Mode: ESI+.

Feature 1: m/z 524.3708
86.098 = 5 C5H12N+; 104.108 = 21 C5H14NO+; 125.000 = 10 C2H6O4P+; 166.063 = 4 C5H13NO3P+; 184.073 = 68; 184.960 = 5; 185.066 = 3; 258.110 = 9 C8H21NO6P+; 341.305 = 19 C21H41O3+; 447.287 = 8 C23H44O6P+
506.358 = 100 C26H53NO6P+; 522.698 = 12; 524.368 = 99 C26H55NO7P+ precursor
Lipid: LPC 18:0 (C26H54NO7P, [M+H]+). Branching and the place of the chain on the backbone are not determined. Eluted at 2.4 min.

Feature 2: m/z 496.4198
89.061 = 6; 133.086 = 13; 177.112 = 7; 184.073 = 5; 283.176 = 68 C12H27O7+; 479.393 = 17 C26H55O7+; 496.421 = 100 C26H58NO7+ precursor
Ion C26H58NO7+, likely [M+NH4]+ of C26H54O7; structure open. Confidence 0.99. Eluted at 2.5 min.
Possible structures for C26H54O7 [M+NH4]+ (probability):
0.30 3,6,9,12,15,18-Hexaoxadotriacontan-1-ol, CCCCCCCCCCCCCCOCCOCCOCCOCCOCCOCCO
0.07 CCCCCCCCCCCCC(C)OCCOCCOCCOCCOCCOCCO (in silico)
0.63 not listed

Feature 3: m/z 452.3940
89.061 = 11; 133.086 = 20; 177.112 = 5; 239.149 = 100 C10H23O6+; 435.368 = 39 C24H51O6+; 452.394 = 80 C24H54NO6+ precursor
Ion C24H54NO6+, likely [M+NH4]+ of C24H50O6; structure open. Class: Organooxygen compounds. Confidence 0.98. Eluted at 2.6 min.
Possible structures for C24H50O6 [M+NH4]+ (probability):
0.43 CCCCCCCCCCCCCCOCCOCCOCCOCCOCCO
0.05 CCCCCCCCCCCCC(C)OCCOCCOCCOCCOCCO (in silico)
0.52 not listed

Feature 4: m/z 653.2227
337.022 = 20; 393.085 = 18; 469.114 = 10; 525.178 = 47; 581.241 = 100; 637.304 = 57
Unknown. Eluted at 2.6 min.

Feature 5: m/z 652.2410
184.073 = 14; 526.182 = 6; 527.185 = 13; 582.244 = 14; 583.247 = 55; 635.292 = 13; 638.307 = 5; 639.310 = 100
Unknown. Eluted at 2.7 min.

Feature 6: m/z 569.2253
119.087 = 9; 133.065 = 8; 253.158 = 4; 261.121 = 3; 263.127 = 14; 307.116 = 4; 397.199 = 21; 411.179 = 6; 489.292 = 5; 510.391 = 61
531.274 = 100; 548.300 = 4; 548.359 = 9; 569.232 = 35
No annotation. Eluted at 2.9 min.

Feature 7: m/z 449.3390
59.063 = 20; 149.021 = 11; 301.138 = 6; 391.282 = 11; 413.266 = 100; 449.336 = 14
No confident match or formula. Eluted at 2.9 min.

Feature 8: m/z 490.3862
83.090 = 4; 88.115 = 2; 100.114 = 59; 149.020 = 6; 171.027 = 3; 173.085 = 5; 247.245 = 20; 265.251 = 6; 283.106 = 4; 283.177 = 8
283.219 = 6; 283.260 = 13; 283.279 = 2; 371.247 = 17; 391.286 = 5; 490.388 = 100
Unknown. Eluted at 3.1 min.

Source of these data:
Species: Mus musculus
Time: 10 months
Material: plasma
Treatment: maternal Western high-fat diet, no BPA
Study: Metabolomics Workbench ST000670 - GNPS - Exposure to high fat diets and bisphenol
